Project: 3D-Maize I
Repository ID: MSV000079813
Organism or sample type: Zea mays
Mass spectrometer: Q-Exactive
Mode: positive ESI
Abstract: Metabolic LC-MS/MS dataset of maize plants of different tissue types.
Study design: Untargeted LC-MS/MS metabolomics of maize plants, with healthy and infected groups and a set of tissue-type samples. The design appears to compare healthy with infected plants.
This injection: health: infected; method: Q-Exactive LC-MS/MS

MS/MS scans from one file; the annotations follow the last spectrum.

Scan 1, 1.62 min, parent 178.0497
- [89.0391:13]
- [91.0548:11]
- [95.0496:84] C6H7O+ (loss of C3HNO2)
- [117.0337:38]
- [119.0494:22]
- [122.0602:96] C7H8NO+ (loss of C2O2)
- [123.0442:12]
- [135.0316:89]
- [141.0546:24]
- [145.0284:105]
- [146.0319:31]
- [147.0440:10]
- [149.0596:16]
- [150.0550:999] C8H8NO2+ (loss of CO)
- [151.0586:108]
- [178.0497:339] C9H8NO3+ (precursor)
Scan 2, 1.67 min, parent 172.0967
- [83.0497:83] C5H7O+ (loss of C3H7NO2)
- [83.0869:33]
- [85.0299:59]
- [86.0615:41]
- [87.0446:999] C4H7O2+ (loss of C4H7NO)
- [88.0488:39]
- [89.0716:116]
- [100.1124:77] C6H14N+ (loss of C2O3)
- [101.0602:102] C5H9O2+ (loss of C3H5NO)
- [111.0445:198] C6H7O2+ (loss of C2H7NO)
- [114.0926:26]
- [126.0932:33]
- [127.0405:30]
- [128.1452:57]
- [129.0549:114] C6H9O3+ (loss of C2H5N)
- [148.9792:53]
- [155.0704:220] C8H11O3+ (loss of NH3)
- [172.0966:264] C8H14NO3+ (precursor)
Scan 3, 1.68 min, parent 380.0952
- [85.0297:15]
- [127.0403:16]
- [135.0453:12] C8H7O2+
- [145.0301:28]
- [163.0390:165] C9H7O3+
- [185.0419:59] C6H10NaO5+ (loss of C9H9NO4)
- [200.0330:15] C9H7NNaO3+ (loss of C6H12O6)
- [218.0424:164] C9H9NNaO4+ (loss of C6H10O5)
- [219.0484:12]
- [243.1149:14]
- [251.9740:24]
- [269.9866:32] C7H5NNaO9+ (loss of C8H14)
- [271.1071:88] C12H17NO6+•
- [299.1059:16]
- [317.1166:15]
- [337.0936:12]
- [349.1451:13]
- [380.0951:999] C15H19NNaO9+ (precursor)
Scan 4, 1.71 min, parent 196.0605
- [95.0496:27]
- [105.0339:13]
- [122.0602:46] C7H8NO+ (loss of C2H2O3)
- [135.0315:32]
- [138.0660:30]
- [140.0707:28]
- [141.0547:14]
- [145.0284:40]
- [150.0550:717] C8H8NO2+ (loss of CH2O2)
- [151.0585:72]
- [152.0708:31]
- [177.0546:59]
- [178.0498:999] C9H8NO3+ (loss of H2O)
- [179.0533:131]
- [179.1057:10]
- [196.0605:36] C9H10NO4+ (precursor)
Scan 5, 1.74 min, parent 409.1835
- [85.0297:8]
- [109.0300:5]
- [127.0404:8]
- [145.0299:10]
- [163.0390:104] C9H7O3+
- [177.0564:10]
- [185.0446:18] C8H9O5+
- [186.0610:5]
- [201.0399:10] C8H9O6+
- [203.0527:94] C6H12NaO6+
- [220.1217:24]
- [229.1197:68] C13H18NaO2+ (loss of C6H12O6)
- [230.1264:7]
- [231.1373:6]
- [248.0527:40] C9H12O8+•
- [409.1831:999] C19H30NaO8+ (precursor)
Scan 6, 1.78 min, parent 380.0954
- [145.0285:30] C9H5O2+
- [147.0461:25]
- [163.0411:49]
- [177.0548:47] C10H9O3+
- [185.0422:55] C6H10NaO5+ (loss of C9H9NO4)
- [200.0339:14] C11H6NO3+ (loss of C4H13NaO6)
- [218.0423:175] C9H9NNaO4+ (loss of C6H10O5)
- [219.0485:17]
- [229.0996:8]
- [243.1163:16]
- [269.9851:13] C7H5NNaO9+ (loss of C8H14)
- [271.1073:86]
- [299.1016:34] C13H17NO7+•
- [317.1138:42]
- [318.1015:14]
- [337.0948:8]
- [349.1460:16]
- [380.0950:999] C15H19NNaO9+ (precursor)
Scan 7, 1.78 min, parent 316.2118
- [81.0705:60] C6H9+
- [84.0814:35]
- [95.0860:11]
- [102.0917:999] C5H12NO+
- [103.0949:62]
- [115.0392:44] C5H7O3+
- [118.0864:38]
- [123.1170:241] C9H15+ (loss of C7H15NO5)
- [124.1206:19]
- [128.1070:42] C7H14NO+ (loss of C9H16O4)
- [133.0493:18]
- [154.0863:25]
- [184.1695:22]
- [200.1641:14]
- [271.1066:23]
- [316.2117:568] C16H30NO5+ (precursor)
Scan 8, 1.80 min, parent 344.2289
- [85.0298:66]
- [89.0602:999] C4H9O2+
- [90.0646:68]
- [108.0814:75]
- [121.0664:60]
- [126.0930:63]
- [133.0860:725] C6H13O3+
- [136.0776:54]
- [147.0461:66]
- [148.0411:213]
- [154.0883:68]
- [164.0705:445] C9H10NO2+ (loss of C5H24O6)
- [166.0521:69]
- [177.1120:203] C8H17O4+ (loss of C6H17NO4)
- [182.0814:122] C9H12NO3+ (loss of C5H22O5)
- [301.1306:49]
- [327.2013:361] C14H31O8+ (loss of NH3)
- [328.2057:94]

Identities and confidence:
1 (178.0497): Composition C9H8NO3+; not identified further. Estimated probability 1.00.
2 (172.0967): Composition C8H14NO3+; not identified further.
3 (380.0952): Ion C15H19NNaO9+, likely [M+Na]+ of C15H19NO9; structure open.
4 (196.0605): Composition C9H10NO4+; not identified further. Estimated probability 1.00.
5 (409.1835): Ion C19H30NaO8+, likely [M+Na]+ of C19H30O8; structure open. Estimated probability 0.93.
6 (380.0954): Ion C15H19NNaO9+, likely [M+Na]+ of C15H19NO9; structure open.
7 (316.2118): Ion C16H30NO5+, likely [M+H]+ of C16H29NO5; structure open. Estimated probability 0.91.
Ranked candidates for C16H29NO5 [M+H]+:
  COC(=O)CCC(=O)OCCN1C(C)(C)CC(O)CC1(C)C (0.11)
  CC1(C)CC(OC(=O)CCCC(=O)O)CC(C)(C)N1CCO (in silico) (0.03)
  COC(=O)CCC(=O)OC1CC(C)(C)N(CCO)C(C)(C)C1 (in silico) (0.03)
  something else (0.83)
8 (344.2289): Composition C14H34NO8+; not identified further. Estimated probability 1.00.
